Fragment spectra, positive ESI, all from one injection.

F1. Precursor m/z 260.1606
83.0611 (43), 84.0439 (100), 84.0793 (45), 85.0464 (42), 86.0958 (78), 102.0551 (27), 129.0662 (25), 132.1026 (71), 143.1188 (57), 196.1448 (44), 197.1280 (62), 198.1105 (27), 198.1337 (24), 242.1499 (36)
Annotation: Assigned ions: 86.0958 C5H12N+, 84.0439 C4H6NO+. Ion C11H22N3O4+, likely [M+H]+ of C11H21N3O4; structure open. Class: Carboxylic acids and derivatives. (p = 0.92). tR 37 s.
Chance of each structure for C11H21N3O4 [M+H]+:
- Gln-Leu, CC(C)CC(NC(=O)C(N)CCC(N)=O)C(=O)O (54%)
- Gln-Ile, CCC(C)C(NC(=O)C(N)CCC(N)=O)C(=O)O (5%)
- other (41%)

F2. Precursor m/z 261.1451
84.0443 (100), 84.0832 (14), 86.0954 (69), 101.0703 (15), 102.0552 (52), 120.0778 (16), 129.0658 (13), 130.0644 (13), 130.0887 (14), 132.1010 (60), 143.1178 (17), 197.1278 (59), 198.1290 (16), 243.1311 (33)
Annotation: Peaks explained: 132.1010 C6H14NO2+, 86.0954 C5H12N+, 84.0443 C4H6NO+. Ion C11H21N2O5+, likely [M+H]+ of C11H20N2O5; structure open. (p = 0.91). tR 40 s.
Chance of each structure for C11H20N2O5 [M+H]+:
- Glu-Leu, CC(C)CC(NC(=O)C(N)CCC(=O)O)C(=O)O (50%)
- glutamylisoleucine, CCC(C)C(NC(=O)C(N)CCC(=O)O)C(=O)O (4%)
- other (46%)

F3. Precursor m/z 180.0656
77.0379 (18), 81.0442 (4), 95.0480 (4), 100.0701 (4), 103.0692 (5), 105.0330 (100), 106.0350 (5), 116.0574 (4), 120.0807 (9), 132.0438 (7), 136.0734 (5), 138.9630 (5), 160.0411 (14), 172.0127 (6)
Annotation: Ion formula C9H10NO3+; adduct and structure open. Class: Benzene and substituted derivatives. (p = 1.00). tR 89 s.

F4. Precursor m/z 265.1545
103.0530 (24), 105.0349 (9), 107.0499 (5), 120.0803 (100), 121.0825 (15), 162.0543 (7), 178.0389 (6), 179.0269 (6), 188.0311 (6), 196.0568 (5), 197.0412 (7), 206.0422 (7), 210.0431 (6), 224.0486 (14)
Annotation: Fragment formulas: 162.0543 C9H8NO2+, 120.0803 C8H10N+, 107.0499 C7H7O+, 103.0530 C8H7+. Ion C14H21N2O3+, likely [M+H]+ of C14H20N2O3; structure open. (p = 0.98). tR 91 s.

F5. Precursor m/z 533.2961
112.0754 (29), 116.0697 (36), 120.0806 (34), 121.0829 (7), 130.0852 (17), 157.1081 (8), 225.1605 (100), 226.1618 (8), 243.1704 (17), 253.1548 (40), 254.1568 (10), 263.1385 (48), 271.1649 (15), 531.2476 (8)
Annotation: Fragment formulas: 263.1385 C14H19N2O3+, 253.1548 C13H21N2O3+, 225.1605 C12H21N2O2+, 116.0697 C5H10NO2+. Ion C27H41N4O7+, likely [M+H]+ of C27H40N4O7; structure open. (p = 0.91). tR 206 s.

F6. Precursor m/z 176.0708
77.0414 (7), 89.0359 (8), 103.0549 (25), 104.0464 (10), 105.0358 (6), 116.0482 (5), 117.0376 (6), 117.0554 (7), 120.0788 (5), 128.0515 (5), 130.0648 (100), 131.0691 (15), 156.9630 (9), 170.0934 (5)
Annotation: Ion C10H10NO2+, likely [M+H]+ of C10H9NO2; structure open. (p = 0.93). tR 207 s.

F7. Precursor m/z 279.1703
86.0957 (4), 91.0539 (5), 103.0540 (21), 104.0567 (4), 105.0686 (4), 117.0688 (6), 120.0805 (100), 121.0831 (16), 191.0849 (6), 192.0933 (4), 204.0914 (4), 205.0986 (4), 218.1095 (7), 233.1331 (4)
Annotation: Main product ions: 120.0805 C8H10N+, 103.0540 C8H7+, 86.0957 C5H12N+. [M+H]+ of C15H22N2O3. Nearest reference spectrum Phenylalanylisoleucine, CCC(C)C(NC(=O)C(N)Cc1ccccc1)C(=O)O; the fit is partial, so an isomer is as likely. Alternative with the same formula: H-Phe-Leu-OH (CC(C)CC(NC(=O)C(N)Cc1ccccc1)C(=O)O). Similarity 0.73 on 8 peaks. tR 217 s.

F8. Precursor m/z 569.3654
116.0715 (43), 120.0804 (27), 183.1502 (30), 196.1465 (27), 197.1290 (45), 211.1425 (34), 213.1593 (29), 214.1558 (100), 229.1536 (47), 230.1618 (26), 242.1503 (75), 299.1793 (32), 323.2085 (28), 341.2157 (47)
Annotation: Fragment formulas: 242.1503 C11H20N3O3+, 229.1536 C11H21N2O3+, 214.1558 C10H20N3O2+, 197.1290 C10H17N2O2+, 183.1502 C10H19N2O+, 116.0715 C5H10NO2+. Ion C27H49N6O7+, likely [M+H]+ of C27H48N6O7; structure open. (p = 0.93). tR 217 s.

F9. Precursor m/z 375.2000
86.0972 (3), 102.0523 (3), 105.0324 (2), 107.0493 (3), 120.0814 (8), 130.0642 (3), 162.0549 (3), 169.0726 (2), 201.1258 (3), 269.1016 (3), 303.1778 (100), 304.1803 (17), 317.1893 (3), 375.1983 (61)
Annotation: Ion C16H32NaO8+, likely [M+Na]+ of C16H32O8; structure open. Class: Carboxylic acids and derivatives. (p = 0.90). tR 220 s.
Chance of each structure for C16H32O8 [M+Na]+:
- CCCOCCOCCOCCOCCOCCOCCC(=O)O (10%)
- CC(C)OCCOCCOCCOCCOCCOCCC(=O)O (8%)
- other (82%)

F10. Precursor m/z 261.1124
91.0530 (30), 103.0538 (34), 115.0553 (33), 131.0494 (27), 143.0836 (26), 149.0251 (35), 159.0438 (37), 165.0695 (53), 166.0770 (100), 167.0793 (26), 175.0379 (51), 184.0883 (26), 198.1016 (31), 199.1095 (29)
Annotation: Assigned ions: 175.0379 C10H7O3+, 165.0695 C13H9+. Ion formula C15H17O4+; adduct and structure open. (p = 0.98). tR 229 s.

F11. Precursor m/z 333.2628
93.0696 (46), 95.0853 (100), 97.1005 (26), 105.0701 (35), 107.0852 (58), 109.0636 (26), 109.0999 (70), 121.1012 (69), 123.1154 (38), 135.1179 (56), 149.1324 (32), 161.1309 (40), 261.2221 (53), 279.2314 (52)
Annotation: Assigned ions: 261.2221 C18H29O+, 135.1179 C10H15+, 121.1012 C9H13+, 109.0999 C8H13+, 107.0852 C8H11+, 95.0853 C7H11+. Ion formula C18H37O5+; adduct and structure open. (p = 1.00). tR 281 s.

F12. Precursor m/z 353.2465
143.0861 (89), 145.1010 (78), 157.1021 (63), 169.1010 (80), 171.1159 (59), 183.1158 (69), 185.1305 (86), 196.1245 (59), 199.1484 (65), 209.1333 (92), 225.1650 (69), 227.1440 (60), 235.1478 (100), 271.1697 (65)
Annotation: Fragments: 235.1478 C18H19+, 209.1333 C16H17+, 183.1158 C14H15+, 169.1010 C13H13+, 145.1010 C11H13+, 143.0861 C11H11+. Ion formula C24H33O2+; adduct and structure open. Class: Steroids and steroid derivatives. (p = 1.00). tR 297 s.

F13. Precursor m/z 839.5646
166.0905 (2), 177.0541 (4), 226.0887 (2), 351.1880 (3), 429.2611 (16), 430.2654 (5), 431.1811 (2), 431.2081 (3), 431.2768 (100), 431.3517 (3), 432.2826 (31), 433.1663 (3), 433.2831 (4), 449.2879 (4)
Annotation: Ion formula C48H80NaO10+; adduct and structure open. Class: Steroids and steroid derivatives. (p = 0.98). tR 304 s.

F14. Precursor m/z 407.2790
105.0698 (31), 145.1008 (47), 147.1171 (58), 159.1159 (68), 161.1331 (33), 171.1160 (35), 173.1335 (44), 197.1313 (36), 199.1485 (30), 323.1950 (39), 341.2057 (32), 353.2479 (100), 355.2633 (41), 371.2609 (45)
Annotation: Main product ions: 371.2609 C24H35O3+, 353.2479 C24H33O2+, 173.1335 C13H17+, 159.1159 C12H15+, 147.1171 C11H15+, 145.1008 C11H13+. Ion formula C24H39O5+; adduct and structure open. Class: Steroids and steroid derivatives. (p = 1.00). tR 308 s.

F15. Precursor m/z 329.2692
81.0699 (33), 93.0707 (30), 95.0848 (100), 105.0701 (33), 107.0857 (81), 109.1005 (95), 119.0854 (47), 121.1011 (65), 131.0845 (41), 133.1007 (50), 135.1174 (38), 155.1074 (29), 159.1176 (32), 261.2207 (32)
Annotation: Main product ions: 133.1007 C10H13+, 121.1011 C9H13+, 119.0854 C9H11+, 109.1005 C8H13+, 107.0857 C8H11+, 95.0848 C7H11+. Ion C19H37O4+, likely [M+H]+ of C19H36O4; structure open. (p = 0.79). tR 390 s.

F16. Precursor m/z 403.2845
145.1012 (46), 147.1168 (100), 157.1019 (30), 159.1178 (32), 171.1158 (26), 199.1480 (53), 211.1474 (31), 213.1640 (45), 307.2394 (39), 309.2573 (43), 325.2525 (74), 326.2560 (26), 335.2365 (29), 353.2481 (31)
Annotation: Assigned ions: 325.2525 C23H33O+, 307.2394 C23H31+, 213.1640 C16H21+, 199.1480 C15H19+, 147.1168 C11H15+, 145.1012 C11H13+. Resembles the [M+H-H2O]+ spectrum of 3-alpha-7-beta-12-keto (CC(CCC(=O)O)C1CCC2C3C(O)CC4CC(O)CCC4(C)C3CC(=O)C12C, m/z 389.2686); the precursor differs by +CH2. That gives C25H39O4+. The formula is firmer than the structure. tR 407 s.

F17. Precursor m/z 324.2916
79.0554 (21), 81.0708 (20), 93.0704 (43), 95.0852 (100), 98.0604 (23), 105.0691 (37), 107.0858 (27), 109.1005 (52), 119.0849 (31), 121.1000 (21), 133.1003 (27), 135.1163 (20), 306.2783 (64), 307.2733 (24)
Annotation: Fragment formulas: 306.2783 C20H36NO+, 95.0852 C7H11+. Best ion formula, uncertain: C20H38NO2+. (p = 0.80). tR 433 s.

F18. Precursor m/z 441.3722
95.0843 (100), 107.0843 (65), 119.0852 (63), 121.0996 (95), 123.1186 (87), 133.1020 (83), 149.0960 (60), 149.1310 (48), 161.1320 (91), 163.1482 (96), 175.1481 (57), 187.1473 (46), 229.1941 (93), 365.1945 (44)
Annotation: Assigned ions: 229.1941 C17H25+, 163.1482 C12H19+, 161.1320 C12H17+, 133.1020 C10H13+, 107.0843 C8H11+, 95.0843 C7H11+. Ion formula C30H49O2+; adduct and structure open. (p = 0.99). tR 441 s.

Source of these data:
Species: Mus musculus
Mass spectrometer: maXis
Sample: material: feces; method: C18 reverse phase, positive ESI LC-MS/MS; treatment: pHMO in drinking water; time: day after treatment: d13; treatment stage: Post-treatment
Keywords: Metabolomics
Repository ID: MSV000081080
